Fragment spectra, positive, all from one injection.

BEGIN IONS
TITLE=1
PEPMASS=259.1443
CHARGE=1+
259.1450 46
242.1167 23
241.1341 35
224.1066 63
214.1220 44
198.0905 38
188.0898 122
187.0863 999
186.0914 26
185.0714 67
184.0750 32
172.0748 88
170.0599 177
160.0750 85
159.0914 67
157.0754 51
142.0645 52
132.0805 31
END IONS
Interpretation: Ion C15H19N2O2+, likely [M+H]+ of C15H18N2O2; structure open. Estimated probability 0.96. Elutes at 0.2 min.
Peak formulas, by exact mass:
- 259.1450: C15H19N2O2+ (precursor)
- 224.1066: C15H14NO+ (H2O + NH3 lost)
- 214.1220: C14H16NO+ (CH3NO lost)
- 187.0863: C11H11N2O+ (C4H8O lost)
- 185.0714: C11H9N2O+ (C4H10O lost)
- 172.0748: C11H10NO+ (C4H9NO lost)
- 170.0599: C11H8NO+ (C4H11NO lost)
- 160.0750: C10H10NO+ (C5H9NO lost)
- 159.0914: C10H11N2+ (C5H8O2 lost)
- 157.0754: C10H9N2+ (C5H10O2 lost)
- 142.0645: C10H8N+ (C5H11NO2 lost)

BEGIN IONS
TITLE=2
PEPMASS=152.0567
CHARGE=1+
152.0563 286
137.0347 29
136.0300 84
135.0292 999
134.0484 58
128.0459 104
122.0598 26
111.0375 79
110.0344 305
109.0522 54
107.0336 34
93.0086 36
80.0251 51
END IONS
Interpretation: Level 2: guanine | C5H5N5O | [M+H]+ | c12[nH]cnc1[nH]c(N)nc2=O. Compound class: Imidazopyrimidines. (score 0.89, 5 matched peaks). Elutes at 0.3 min.
Peak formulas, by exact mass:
- 152.0563: C5H6N5O+ (precursor)
- 135.0292: C5H3N4O+ (NH3 lost)
- 110.0344: C4H4N3O+ (CH2N2 lost)

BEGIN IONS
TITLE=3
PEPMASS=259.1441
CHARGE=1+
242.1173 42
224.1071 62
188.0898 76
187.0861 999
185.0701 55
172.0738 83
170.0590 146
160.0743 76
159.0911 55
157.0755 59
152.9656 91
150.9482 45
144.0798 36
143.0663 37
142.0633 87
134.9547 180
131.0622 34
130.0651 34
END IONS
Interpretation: Ion C15H19N2O2+, likely [M+H]+ of C15H18N2O2; structure open. Estimated probability 0.94. Elutes at 0.3 min.
Peak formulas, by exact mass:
- 242.1173: C15H16NO2+ (NH3 lost)
- 224.1071: C15H14NO+ (H2O + NH3 lost)
- 187.0861: C11H11N2O+ (C4H8O lost)
- 185.0701: C11H9N2O+ (C4H10O lost)
- 170.0590: C11H8NO+ (C4H11NO lost)
- 160.0743: C10H10NO+ (C5H9NO lost)
- 159.0911: C10H11N2+ (C5H8O2 lost)
- 157.0755: C10H9N2+ (C5H10O2 lost)

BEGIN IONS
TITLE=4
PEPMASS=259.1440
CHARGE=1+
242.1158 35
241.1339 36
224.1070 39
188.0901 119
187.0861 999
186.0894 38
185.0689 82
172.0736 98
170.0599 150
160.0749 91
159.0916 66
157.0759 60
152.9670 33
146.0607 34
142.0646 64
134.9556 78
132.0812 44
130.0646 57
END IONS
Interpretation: Ion C15H19N2O2+, likely [M+H]+ of C15H18N2O2; structure open. Estimated probability 0.95. Elutes at 0.4 min.
Peak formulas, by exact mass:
- 187.0861: C11H11N2O+ (C4H8O lost)
- 170.0599: C11H8NO+ (C4H11NO lost)
- 160.0749: C10H10NO+ (C5H9NO lost)
- 159.0916: C10H11N2+ (C5H8O2 lost)
- 157.0759: C10H9N2+ (C5H10O2 lost)
- 142.0646: C10H8N+ (C5H11NO2 lost)
- 132.0812: C9H10N+ (C6H9NO2 lost)
- 130.0646: C9H8N+ (C6H11NO2 lost)

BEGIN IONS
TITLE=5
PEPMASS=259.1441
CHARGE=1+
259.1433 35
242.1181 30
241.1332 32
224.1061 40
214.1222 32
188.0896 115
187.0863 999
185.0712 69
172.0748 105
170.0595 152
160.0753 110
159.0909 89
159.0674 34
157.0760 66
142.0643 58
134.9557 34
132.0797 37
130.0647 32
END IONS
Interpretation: Ion C15H19N2O2+, likely [M+H]+ of C15H18N2O2; structure open. Estimated probability 0.96. Elutes at 0.4 min.
Peak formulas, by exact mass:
- 259.1433: C15H19N2O2+ (precursor)
- 187.0863: C11H11N2O+ (C4H8O lost)
- 185.0712: C11H9N2O+ (C4H10O lost)
- 172.0748: C11H10NO+ (C4H9NO lost)
- 170.0595: C11H8NO+ (C4H11NO lost)
- 160.0753: C10H10NO+ (C5H9NO lost)
- 159.0909: C10H11N2+ (C5H8O2 lost)
- 157.0760: C10H9N2+ (C5H10O2 lost)
- 142.0643: C10H8N+ (C5H11NO2 lost)

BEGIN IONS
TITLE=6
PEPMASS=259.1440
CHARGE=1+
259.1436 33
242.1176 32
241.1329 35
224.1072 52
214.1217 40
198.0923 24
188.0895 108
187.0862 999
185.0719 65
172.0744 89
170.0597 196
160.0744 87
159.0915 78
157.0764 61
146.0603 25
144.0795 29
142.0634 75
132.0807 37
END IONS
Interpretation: Ion C15H19N2O2+, likely [M+H]+ of C15H18N2O2; structure open. Estimated probability 0.96. Elutes at 0.4 min.
Peak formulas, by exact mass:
- 259.1436: C15H19N2O2+ (precursor)
- 224.1072: C15H14NO+ (H2O + NH3 lost)
- 187.0862: C11H11N2O+ (C4H8O lost)
- 172.0744: C11H10NO+ (C4H9NO lost)
- 170.0597: C11H8NO+ (C4H11NO lost)
- 160.0744: C10H10NO+ (C5H9NO lost)
- 159.0915: C10H11N2+ (C5H8O2 lost)
- 157.0764: C10H9N2+ (C5H10O2 lost)

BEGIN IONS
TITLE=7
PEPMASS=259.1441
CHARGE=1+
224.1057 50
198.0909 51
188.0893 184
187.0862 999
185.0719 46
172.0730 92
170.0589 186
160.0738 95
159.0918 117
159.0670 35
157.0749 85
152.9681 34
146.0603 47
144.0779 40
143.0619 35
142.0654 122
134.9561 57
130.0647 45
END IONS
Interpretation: Ion C15H19N2O2+, likely [M+H]+ of C15H18N2O2; structure open. Estimated probability 0.95. Elutes at 0.5 min.
Peak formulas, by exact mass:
- 224.1057: C15H14NO+ (H2O + NH3 lost)
- 198.0909: C13H12NO+ (C2H7NO lost)
- 187.0862: C11H11N2O+ (C4H8O lost)
- 170.0589: C11H8NO+ (C4H11NO lost)
- 159.0918: C10H11N2+ (C5H8O2 lost)
- 157.0749: C10H9N2+ (C5H10O2 lost)
- 146.0603: C9H8NO+ (C6H11NO lost)
- 142.0654: C10H8N+ (C5H11NO2 lost)
- 130.0647: C9H8N+ (C6H11NO2 lost)

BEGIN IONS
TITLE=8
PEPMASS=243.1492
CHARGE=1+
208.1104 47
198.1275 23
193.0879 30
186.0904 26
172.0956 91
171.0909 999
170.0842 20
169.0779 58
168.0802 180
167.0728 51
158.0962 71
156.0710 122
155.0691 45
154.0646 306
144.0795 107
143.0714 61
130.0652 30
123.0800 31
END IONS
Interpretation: Ion C15H19N2O+, likely [M+H]+ of C15H18N2O; structure open. Estimated probability 0.98. Elutes at 0.9 min.
Peak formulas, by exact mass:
- 208.1104: C15H14N+ (H2O + NH3 lost)
- 171.0909: C11H11N2+ (C4H8O lost)
- 168.0802: C12H10N+ (C3H9NO lost)
- 158.0962: C11H12N+ (C4H7NO lost)
- 154.0646: C11H8N+ (C4H11NO lost)
- 144.0795: C10H10N+ (C5H9NO lost)
Structure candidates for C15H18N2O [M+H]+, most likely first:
- 13% CC1(C)OC1C1NCCc2c[nH]c3cccc1c23 (in silico)
- 4% Demethylchanoclavine, CC(=CC1c2cccc3[nH]cc(c23)CC1N)CO
- 83% not listed

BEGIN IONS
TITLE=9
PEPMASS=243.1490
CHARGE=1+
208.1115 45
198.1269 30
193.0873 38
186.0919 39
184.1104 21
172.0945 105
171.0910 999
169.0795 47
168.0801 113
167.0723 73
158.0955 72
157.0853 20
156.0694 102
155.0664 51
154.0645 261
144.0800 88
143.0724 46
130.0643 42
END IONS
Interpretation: Ion C15H19N2O+, likely [M+H]+ of C15H18N2O; structure open. Estimated probability 0.98. Elutes at 1.3 min.
Peak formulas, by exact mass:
- 208.1115: C15H14N+ (H2O + NH3 lost)
- 171.0910: C11H11N2+ (C4H8O lost)
- 168.0801: C12H10N+ (C3H9NO lost)
- 158.0955: C11H12N+ (C4H7NO lost)
- 154.0645: C11H8N+ (C4H11NO lost)
- 144.0800: C10H10N+ (C5H9NO lost)
- 130.0643: C9H8N+ (C6H11NO lost)
Structure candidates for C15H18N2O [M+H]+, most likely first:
- 13% CC1(C)OC1C1NCCc2c[nH]c3cccc1c23 (in silico)
- 4% Demethylchanoclavine, CC(=CC1c2cccc3[nH]cc(c23)CC1N)CO
- 83% not listed

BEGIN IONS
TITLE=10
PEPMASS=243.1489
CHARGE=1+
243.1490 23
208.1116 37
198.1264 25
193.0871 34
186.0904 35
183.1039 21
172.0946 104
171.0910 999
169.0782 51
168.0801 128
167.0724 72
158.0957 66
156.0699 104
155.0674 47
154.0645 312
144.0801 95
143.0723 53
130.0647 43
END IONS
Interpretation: Ion C15H19N2O+, likely [M+H]+ of C15H18N2O; structure open. Estimated probability 0.98. Elutes at 1.4 min.
Peak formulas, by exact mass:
- 243.1490: C15H19N2O+ (precursor)
- 171.0910: C11H11N2+ (C4H8O lost)
- 168.0801: C12H10N+ (C3H9NO lost)
- 158.0957: C11H12N+ (C4H7NO lost)
- 154.0645: C11H8N+ (C4H11NO lost)
- 144.0801: C10H10N+ (C5H9NO lost)
- 130.0647: C9H8N+ (C6H11NO lost)
Structure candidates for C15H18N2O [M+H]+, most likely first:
- 13% CC1(C)OC1C1NCCc2c[nH]c3cccc1c23 (in silico)
- 4% Demethylchanoclavine, CC(=CC1c2cccc3[nH]cc(c23)CC1N)CO
- 83% not listed

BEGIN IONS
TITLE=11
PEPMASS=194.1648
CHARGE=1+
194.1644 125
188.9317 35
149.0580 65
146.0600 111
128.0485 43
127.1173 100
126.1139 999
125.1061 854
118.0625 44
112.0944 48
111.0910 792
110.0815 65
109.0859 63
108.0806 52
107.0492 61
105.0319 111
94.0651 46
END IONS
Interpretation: Ion formula C11H20N3+; adduct and structure open. Estimated probability 0.99. Elutes at 1.4 min.
Peak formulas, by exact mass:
- 194.1644: C11H20N3+ (precursor)
- 125.1061: C7H13N2+ (C4H7N lost)
- 111.0910: C6H11N2+ (C5H9N lost)
- 108.0806: C7H10N+ (C4H10N2 lost)
- 94.0651: C6H8N+ (C5H12N2 lost)

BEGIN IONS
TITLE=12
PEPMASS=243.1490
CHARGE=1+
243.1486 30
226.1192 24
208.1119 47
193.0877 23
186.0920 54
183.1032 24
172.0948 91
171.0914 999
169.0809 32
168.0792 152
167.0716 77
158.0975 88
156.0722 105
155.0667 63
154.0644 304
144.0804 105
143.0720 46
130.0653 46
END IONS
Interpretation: Ion C15H19N2O+, likely [M+H]+ of C15H18N2O; structure open. Estimated probability 0.98. Elutes at 1.4 min.
Peak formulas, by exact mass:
- 243.1486: C15H19N2O+ (precursor)
- 208.1119: C15H14N+ (H2O + NH3 lost)
- 171.0914: C11H11N2+ (C4H8O lost)
- 154.0644: C11H8N+ (C4H11NO lost)
- 144.0804: C10H10N+ (C5H9NO lost)
- 130.0653: C9H8N+ (C6H11NO lost)
Structure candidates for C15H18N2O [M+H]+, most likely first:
- 13% CC1(C)OC1C1NCCc2c[nH]c3cccc1c23 (in silico)
- 4% Demethylchanoclavine, CC(=CC1c2cccc3[nH]cc(c23)CC1N)CO
- 83% not listed

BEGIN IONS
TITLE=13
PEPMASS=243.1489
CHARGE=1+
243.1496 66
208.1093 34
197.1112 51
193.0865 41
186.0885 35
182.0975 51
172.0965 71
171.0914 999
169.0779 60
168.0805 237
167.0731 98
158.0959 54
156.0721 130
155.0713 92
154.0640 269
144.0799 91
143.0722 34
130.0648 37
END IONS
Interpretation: Ion C15H19N2O+, likely [M+H]+ of C15H18N2O; structure open. Estimated probability 0.96. Elutes at 1.5 min.
Peak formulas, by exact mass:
- 243.1496: C15H19N2O+ (precursor)
- 171.0914: C11H11N2+ (C4H8O lost)
- 168.0805: C12H10N+ (C3H9NO lost)
- 158.0959: C11H12N+ (C4H7NO lost)
- 154.0640: C11H8N+ (C4H11NO lost)
- 144.0799: C10H10N+ (C5H9NO lost)
Structure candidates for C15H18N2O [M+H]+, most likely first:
- 13% CC1(C)OC1C1NCCc2c[nH]c3cccc1c23 (in silico)
- 4% Demethylchanoclavine, CC(=CC1c2cccc3[nH]cc(c23)CC1N)CO
- 83% not listed

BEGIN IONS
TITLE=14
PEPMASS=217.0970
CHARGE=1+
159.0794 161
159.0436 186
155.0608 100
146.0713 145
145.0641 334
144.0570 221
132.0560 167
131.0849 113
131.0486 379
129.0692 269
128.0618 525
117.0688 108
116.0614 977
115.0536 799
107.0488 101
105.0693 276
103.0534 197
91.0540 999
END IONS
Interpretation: Ion formula C12H13N2O2+; adduct and structure open. Estimated probability 1.00. Elutes at 2.4 min.
Peak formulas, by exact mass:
- 159.0794: C11H11O+ (CH2N2O lost)
- 159.0436: C10H7O2+ (C2H6N2 lost)
- 155.0608: C10H7N2+ (C2H6O2 lost)
- 146.0713: C10H10O+•
- 145.0641: C10H9O+ (C2H4N2O lost)
- 144.0570: C10H8O+•
- 132.0560: C9H8O+•
- 131.0849: C10H11+ (C2H2N2O2 lost)
- 131.0486: C9H7O+ (C3H6N2O lost)
- 129.0692: C10H9+ (C2H4N2O2 lost)
- 128.0618: C10H8+•
- 117.0688: C9H9+ (C3H4N2O2 lost)
- 116.0614: C9H8+•
- 115.0536: C9H7+ (C3H6N2O2 lost)
- 107.0488: C7H7O+ (C5H6N2O lost)
- 105.0693: C8H9+ (C4H4N2O2 lost)
- 103.0534: C8H7+ (C4H6N2O2 lost)
- 91.0540: C7H7+ (C5H6N2O2 lost)

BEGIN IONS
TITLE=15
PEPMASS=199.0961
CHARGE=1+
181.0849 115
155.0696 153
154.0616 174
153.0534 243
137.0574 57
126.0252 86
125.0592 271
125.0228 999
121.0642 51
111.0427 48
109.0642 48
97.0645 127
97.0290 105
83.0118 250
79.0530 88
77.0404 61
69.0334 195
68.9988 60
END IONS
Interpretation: Ion C10H15O4+, likely [M+H]+ of C10H14O4; structure open. Estimated probability 0.98. Elutes at 2.4 min.
Peak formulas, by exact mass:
- 181.0849: C10H13O3+ (H2O lost)
- 155.0696: C8H11O3+ (C2H4O lost)
- 154.0616: C8H10O3+•
- 153.0534: C8H9O3+ (C2H6O lost)
- 125.0592: C7H9O2+ (C3H6O2 lost)
- 125.0228: C6H5O3+ (C4H10O lost)
- 121.0642: C8H9O+ (C2H6O3 lost)
- 109.0642: C7H9O+ (C3H6O3 lost)
- 97.0645: C6H9O+ (C4H6O3 lost)
- 97.0290: C5H5O2+ (C5H10O2 lost)
- 83.0118: C4H3O2+ (C6H12O2 lost)
- 69.0334: C4H5O+ (C6H10O3 lost)
Structure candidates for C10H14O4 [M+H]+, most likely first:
- 21% Germicidin M, Cc1c(O)cc(C(C)C(C)O)oc1=O
- 79% not listed

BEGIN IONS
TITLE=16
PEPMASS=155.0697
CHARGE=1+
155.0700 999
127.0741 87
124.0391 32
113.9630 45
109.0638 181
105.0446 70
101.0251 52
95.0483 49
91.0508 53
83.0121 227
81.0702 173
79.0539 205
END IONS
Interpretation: Ion C8H11O3+, likely [M+H]+ of C8H10O3; structure open. Class: Pyrans. Estimated probability 0.99. Elutes at 2.6 min.
Peak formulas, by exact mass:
- 155.0700: C8H11O3+ (precursor)
- 127.0741: C7H11O2+ (CO lost)
- 109.0638: C7H9O+ (CH2O2 lost)
- 95.0483: C6H7O+ (C2H4O2 lost)
- 83.0121: C4H3O2+ (C4H8O lost)
- 81.0702: C6H9+ (C2H2O3 lost)
- 79.0539: C6H7+ (C2H4O3 lost)
Structure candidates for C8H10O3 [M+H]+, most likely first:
- 30% 4-hydroxy-3,5,6-trimethyl-2H-pyran-2-one, Cc1oc(=O)c(C)c(O)c1C
- 6% 3-hydroxy-2,5,6-trimethylpyran-4-one, Cc1oc(C)c(O)c(=O)c1C
- 4% Marilactone, CCc1cc(O)c(C)c(=O)o1
- 60% not listed

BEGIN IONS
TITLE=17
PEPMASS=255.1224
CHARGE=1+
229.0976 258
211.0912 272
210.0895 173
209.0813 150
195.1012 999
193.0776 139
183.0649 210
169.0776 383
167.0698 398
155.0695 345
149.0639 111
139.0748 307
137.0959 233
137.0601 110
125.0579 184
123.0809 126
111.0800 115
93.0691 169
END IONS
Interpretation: Ion formula C13H19O5+; adduct and structure open. Estimated probability 0.97. Elutes at 2.7 min.
Peak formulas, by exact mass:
- 209.0813: C11H13O4+ (C2H6O lost)
- 195.1012: C11H15O3+ (C2H4O2 lost)
- 183.0649: C9H11O4+ (C4H8O lost)
- 167.0698: C9H11O3+ (C4H8O2 lost)
- 155.0695: C8H11O3+ (C5H8O2 lost)
- 139.0748: C8H11O2+ (C5H8O3 lost)
- 137.0959: C9H13O+ (C4H6O4 lost)
- 137.0601: C8H9O2+ (C5H10O3 lost)
- 123.0809: C8H11O+ (C5H8O4 lost)
- 111.0800: C7H11O+ (C6H8O4 lost)
- 93.0691: C7H9+ (C6H10O5 lost)

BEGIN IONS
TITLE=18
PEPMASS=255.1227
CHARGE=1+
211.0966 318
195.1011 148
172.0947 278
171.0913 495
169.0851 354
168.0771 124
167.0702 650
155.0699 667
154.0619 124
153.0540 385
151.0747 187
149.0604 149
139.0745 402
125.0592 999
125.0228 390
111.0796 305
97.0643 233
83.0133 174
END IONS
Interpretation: Ion C13H19O5+, likely [M+H]+ of C13H18O5; structure open. Estimated probability 0.99. Elutes at 2.8 min.
Peak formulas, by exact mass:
- 211.0966: C11H15O4+ (C2H4O lost)
- 195.1011: C11H15O3+ (C2H4O2 lost)
- 169.0851: C9H13O3+ (C4H6O2 lost)
- 168.0771: C9H12O3+•
- 167.0702: C9H11O3+ (C4H8O2 lost)
- 155.0699: C8H11O3+ (C5H8O2 lost)
- 154.0619: C8H10O3+•
- 153.0540: C8H9O3+ (C5H10O2 lost)
- 151.0747: C9H11O2+ (C4H8O3 lost)
- 139.0745: C8H11O2+ (C5H8O3 lost)
- 125.0592: C7H9O2+ (C6H10O3 lost)
- 125.0228: C6H5O3+ (C7H14O2 lost)
- 111.0796: C7H11O+ (C6H8O4 lost)
- 97.0643: C6H9O+ (C7H10O4 lost)
- 83.0133: C4H3O2+ (C9H16O3 lost)

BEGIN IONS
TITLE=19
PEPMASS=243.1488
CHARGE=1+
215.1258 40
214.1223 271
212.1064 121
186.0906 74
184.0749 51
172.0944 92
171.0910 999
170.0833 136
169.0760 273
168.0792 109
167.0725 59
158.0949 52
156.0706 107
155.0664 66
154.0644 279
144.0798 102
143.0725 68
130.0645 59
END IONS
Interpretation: Ion formula C15H19N2O+; adduct and structure open. Estimated probability 1.00. Elutes at 2.8 min.
Peak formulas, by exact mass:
- 214.1223: C14H16NO+ (CH3N lost)
- 212.1064: C14H14NO+ (CH5N lost)
- 186.0906: C12H12NO+ (C3H7N lost)
- 184.0749: C12H10NO+ (C3H9N lost)
- 171.0910: C11H11N2+ (C4H8O lost)
- 170.0833: C11H10N2+•
- 169.0760: C11H9N2+ (C4H10O lost)
- 154.0644: C11H8N+ (C4H11NO lost)
- 144.0798: C10H10N+ (C5H9NO lost)
- 130.0645: C9H8N+ (C6H11NO lost)

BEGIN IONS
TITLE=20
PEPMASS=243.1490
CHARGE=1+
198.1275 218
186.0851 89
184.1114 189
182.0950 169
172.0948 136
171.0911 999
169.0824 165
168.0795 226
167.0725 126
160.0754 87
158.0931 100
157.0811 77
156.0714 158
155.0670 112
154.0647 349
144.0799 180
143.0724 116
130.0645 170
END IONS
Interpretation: Ion formula C15H19N2O+; adduct and structure open. Estimated probability 1.00. Elutes at 2.9 min.
Peak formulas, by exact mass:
- 198.1275: C14H16N+ (CH3NO lost)
- 184.1114: C13H14N+ (C2H5NO lost)
- 182.0950: C13H12N+ (C2H7NO lost)
- 171.0911: C11H11N2+ (C4H8O lost)
- 168.0795: C12H10N+ (C3H9NO lost)
- 167.0725: C12H9N+•
- 160.0754: C10H10NO+ (C5H9N lost)
- 154.0647: C11H8N+ (C4H11NO lost)
- 144.0799: C10H10N+ (C5H9NO lost)
- 143.0724: C10H9N+•
- 130.0645: C9H8N+ (C6H11NO lost)

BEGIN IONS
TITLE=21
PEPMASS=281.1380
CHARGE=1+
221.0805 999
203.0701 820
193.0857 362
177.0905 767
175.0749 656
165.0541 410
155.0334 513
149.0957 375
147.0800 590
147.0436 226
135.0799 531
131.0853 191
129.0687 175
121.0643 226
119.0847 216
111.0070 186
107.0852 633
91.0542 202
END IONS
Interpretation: Ion formula C15H21O5+; adduct and structure open. Estimated probability 1.00. Elutes at 3.0 min.
Peak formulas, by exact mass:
- 221.0805: C12H13O4+ (C3H8O lost)
- 203.0701: C12H11O3+ (C3H10O2 lost)
- 193.0857: C11H13O3+ (C4H8O2 lost)
- 177.0905: C11H13O2+ (C4H8O3 lost)
- 175.0749: C11H11O2+ (C4H10O3 lost)
- 165.0541: C9H9O3+ (C6H12O2 lost)
- 155.0334: C7H7O4+ (C8H14O lost)
- 149.0957: C10H13O+ (C5H8O4 lost)
- 147.0800: C10H11O+ (C5H10O4 lost)
- 147.0436: C9H7O2+ (C6H14O3 lost)
- 135.0799: C9H11O+ (C6H10O4 lost)
- 131.0853: C10H11+ (C5H10O5 lost)
- 129.0687: C10H9+ (C5H12O5 lost)
- 121.0643: C8H9O+ (C7H12O4 lost)
- 119.0847: C9H11+ (C6H10O5 lost)
- 111.0070: C5H3O3+ (C10H18O2 lost)
- 107.0852: C8H11+ (C7H10O5 lost)
- 91.0542: C7H7+ (C8H14O5 lost)

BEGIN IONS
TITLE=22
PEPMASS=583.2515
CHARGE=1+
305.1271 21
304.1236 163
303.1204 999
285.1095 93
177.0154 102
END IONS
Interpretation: Ion formula C30H40NaO10+; adduct and structure open. Estimated probability 0.98. Elutes at 3.0 min.
Peak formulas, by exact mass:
- 285.1095: C15H18NaO4+
- 177.0154: C7H6NaO4+

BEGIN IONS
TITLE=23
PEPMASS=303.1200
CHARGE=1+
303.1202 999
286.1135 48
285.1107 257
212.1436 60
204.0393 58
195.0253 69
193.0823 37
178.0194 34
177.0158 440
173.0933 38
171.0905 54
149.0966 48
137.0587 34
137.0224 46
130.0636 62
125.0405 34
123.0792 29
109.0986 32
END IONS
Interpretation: Ion formula C15H20NaO5+; adduct and structure open. Estimated probability 0.98. Elutes at 3.0 min.
Peak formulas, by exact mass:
- 303.1202: C15H20NaO5+ (precursor)
- 204.0393: C9H9NaO4+•
- 195.0253: C7H8NaO5+ (C8H12 lost)
- 193.0823: C9H14NaO3+ (C6H6O2 lost)
- 177.0158: C7H6NaO4+ (C8H14O lost)
- 173.0933: C10H14NaO+ (C5H6O4 lost)
- 149.0966: C10H13O+ (C5H7NaO4 lost)
- 137.0587: C8H9O2+ (C7H11NaO3 lost)
- 137.0224: C7H5O3+ (C8H15NaO2 lost)
- 123.0792: C8H11O+ (C7H9NaO4 lost)

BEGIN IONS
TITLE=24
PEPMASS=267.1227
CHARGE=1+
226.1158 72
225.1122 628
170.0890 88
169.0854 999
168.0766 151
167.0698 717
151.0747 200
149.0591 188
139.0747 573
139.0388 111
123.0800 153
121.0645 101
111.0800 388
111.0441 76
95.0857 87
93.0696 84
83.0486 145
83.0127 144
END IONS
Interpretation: Ion C14H19O5+, likely [M+H]+ of C14H18O5; structure open. Class: Pyrans. Estimated probability 0.99. Elutes at 3.2 min.
Peak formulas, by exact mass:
- 225.1122: C12H17O4+ (C2H2O lost)
- 169.0854: C9H13O3+ (C5H6O2 lost)
- 167.0698: C9H11O3+ (C5H8O2 lost)
- 151.0747: C9H11O2+ (C5H8O3 lost)
- 149.0591: C9H9O2+ (C5H10O3 lost)
- 139.0747: C8H11O2+ (C6H8O3 lost)
- 139.0388: C7H7O3+ (C7H12O2 lost)
- 123.0800: C8H11O+ (C6H8O4 lost)
- 121.0645: C8H9O+ (C6H10O4 lost)
- 111.0800: C7H11O+ (C7H8O4 lost)
- 111.0441: C6H7O2+ (C8H12O3 lost)
- 95.0857: C7H11+ (C7H8O5 lost)
- 93.0696: C7H9+ (C7H10O5 lost)
- 83.0486: C5H7O+ (C9H12O4 lost)
- 83.0127: C4H3O2+ (C10H16O3 lost)
Structure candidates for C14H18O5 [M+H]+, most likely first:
- 15% CC(=O)C(C)C(=O)C(C)c1oc(=O)c(C)c(O)c1C (in silico)
- 85% not listed

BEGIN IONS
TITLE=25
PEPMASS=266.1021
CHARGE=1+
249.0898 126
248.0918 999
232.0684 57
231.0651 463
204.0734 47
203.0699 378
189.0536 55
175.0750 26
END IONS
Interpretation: Level 3: related to the [M+H]+ ion of Dihydrocitrinone, Cc1c(O)c(C(=O)O)c(O)c2c1C(C)C(C)OC2=O, with +HN -O (-0.9840 Da). Formula C13H15NO5, [M+H]+. Most simply O replaced by NH (such as acid to amide), position undetermined. The scaffold is a hypothesis. Elutes at 3.4 min.
Peak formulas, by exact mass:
- 248.0918: C13H14NO4+ (H2O lost)
- 231.0651: C13H11O4+ (H2O + NH3 lost)
- 203.0699: C12H11O3+ (CH5NO2 lost)
- 189.0536: C11H9O3+ (C2H7NO2 lost)
- 175.0750: C11H11O2+ (C2H5NO3 lost)

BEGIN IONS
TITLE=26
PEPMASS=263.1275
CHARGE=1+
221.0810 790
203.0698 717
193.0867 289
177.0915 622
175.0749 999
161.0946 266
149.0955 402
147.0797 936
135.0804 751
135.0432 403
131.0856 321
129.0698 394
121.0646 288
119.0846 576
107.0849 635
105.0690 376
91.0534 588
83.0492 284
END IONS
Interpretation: Ion formula C15H19O4+; adduct and structure open. Estimated probability 1.00. Elutes at 3.6 min.
Peak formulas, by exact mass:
- 221.0810: C12H13O4+ (C3H6 lost)
- 203.0698: C12H11O3+ (C3H8O lost)
- 177.0915: C11H13O2+ (C4H6O2 lost)
- 175.0749: C11H11O2+ (C4H8O2 lost)
- 149.0955: C10H13O+ (C5H6O3 lost)
- 147.0797: C10H11O+ (C5H8O3 lost)
- 135.0804: C9H11O+ (C6H8O3 lost)
- 135.0432: C8H7O2+ (C7H12O2 lost)
- 131.0856: C10H11+ (C5H8O4 lost)
- 129.0698: C10H9+ (C5H10O4 lost)
- 121.0646: C8H9O+ (C7H10O3 lost)
- 119.0846: C9H11+ (C6H8O4 lost)
- 107.0849: C8H11+ (C7H8O4 lost)
- 105.0690: C8H9+ (C7H10O4 lost)
- 91.0534: C7H7+ (C8H12O4 lost)
- 83.0492: C5H7O+ (C10H12O3 lost)

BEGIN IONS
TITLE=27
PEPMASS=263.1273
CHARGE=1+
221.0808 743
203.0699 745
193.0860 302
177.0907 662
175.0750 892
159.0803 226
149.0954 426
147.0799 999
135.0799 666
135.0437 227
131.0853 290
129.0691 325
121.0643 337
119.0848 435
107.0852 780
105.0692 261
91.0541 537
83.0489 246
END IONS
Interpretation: Ion C15H19O4+, likely [M+H]+ of C15H18O4; structure open. Estimated probability 0.94. Elutes at 3.7 min.
Peak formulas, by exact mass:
- 221.0808: C12H13O4+ (C3H6 lost)
- 203.0699: C12H11O3+ (C3H8O lost)
- 193.0860: C11H13O3+ (C4H6O lost)
- 177.0907: C11H13O2+ (C4H6O2 lost)
- 175.0750: C11H11O2+ (C4H8O2 lost)
- 159.0803: C11H11O+ (C4H8O3 lost)
- 149.0954: C10H13O+ (C5H6O3 lost)
- 147.0799: C10H11O+ (C5H8O3 lost)
- 135.0799: C9H11O+ (C6H8O3 lost)
- 135.0437: C8H7O2+ (C7H12O2 lost)
- 131.0853: C10H11+ (C5H8O4 lost)
- 129.0691: C10H9+ (C5H10O4 lost)
- 121.0643: C8H9O+ (C7H10O3 lost)
- 119.0848: C9H11+ (C6H8O4 lost)
- 107.0852: C8H11+ (C7H8O4 lost)
- 105.0692: C8H9+ (C7H10O4 lost)
- 91.0541: C7H7+ (C8H12O4 lost)
- 83.0489: C5H7O+ (C10H12O3 lost)
Structure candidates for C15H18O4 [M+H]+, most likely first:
- 14% CC=CC(=O)C1C(=O)OC(C)(C=CC=CCC)C1=O
- 10% Cyclogregatin, CCC=CC=CC1(C)OC2=C(C(=O)CC(C)O2)C1=O
- 76% not listed

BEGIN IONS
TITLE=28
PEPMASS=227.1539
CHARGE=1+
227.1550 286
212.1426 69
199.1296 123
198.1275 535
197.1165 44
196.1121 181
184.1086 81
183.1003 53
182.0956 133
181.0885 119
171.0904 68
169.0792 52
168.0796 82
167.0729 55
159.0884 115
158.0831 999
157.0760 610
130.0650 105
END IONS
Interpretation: Ion formula C15H19N2+; adduct and structure open. Estimated probability 0.99. Elutes at 3.8 min.
Peak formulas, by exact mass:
- 227.1550: C15H19N2+ (precursor)
- 198.1275: C14H16N+ (CH3N lost)
- 196.1121: C14H14N+ (CH5N lost)
- 182.0956: C13H12N+ (C2H7N lost)
- 181.0885: C13H11N+•
- 171.0904: C11H11N2+ (C4H8 lost)
- 168.0796: C12H10N+ (C3H9N lost)
- 158.0831: C10H10N2+•
- 157.0760: C10H9N2+ (C5H10 lost)
- 130.0650: C9H8N+ (C6H11N lost)

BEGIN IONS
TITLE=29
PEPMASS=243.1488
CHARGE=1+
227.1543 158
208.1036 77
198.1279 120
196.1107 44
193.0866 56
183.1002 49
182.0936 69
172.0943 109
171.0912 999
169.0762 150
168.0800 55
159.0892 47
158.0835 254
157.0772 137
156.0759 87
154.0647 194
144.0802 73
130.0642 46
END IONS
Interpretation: Ion formula C15H19N2O+; adduct and structure open. Estimated probability 1.00. Elutes at 3.8 min.
Peak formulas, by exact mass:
- 198.1279: C14H16N+ (CH3NO lost)
- 196.1107: C14H14N+ (CH5NO lost)
- 171.0912: C11H11N2+ (C4H8O lost)
- 169.0762: C11H9N2+ (C4H10O lost)
- 168.0800: C12H10N+ (C3H9NO lost)
- 158.0835: C10H10N2+•
- 154.0647: C11H8N+ (C4H11NO lost)
- 144.0802: C10H10N+ (C5H9NO lost)
- 130.0642: C9H8N+ (C6H11NO lost)

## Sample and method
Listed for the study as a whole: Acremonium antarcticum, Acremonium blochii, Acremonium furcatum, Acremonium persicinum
Acquired on: impact HD
Preparation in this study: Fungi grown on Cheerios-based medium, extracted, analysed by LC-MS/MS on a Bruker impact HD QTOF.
Sample metadata: medium: Cheerios-based medium; method: LC-MS/MS, Bruker impact HD
Dataset: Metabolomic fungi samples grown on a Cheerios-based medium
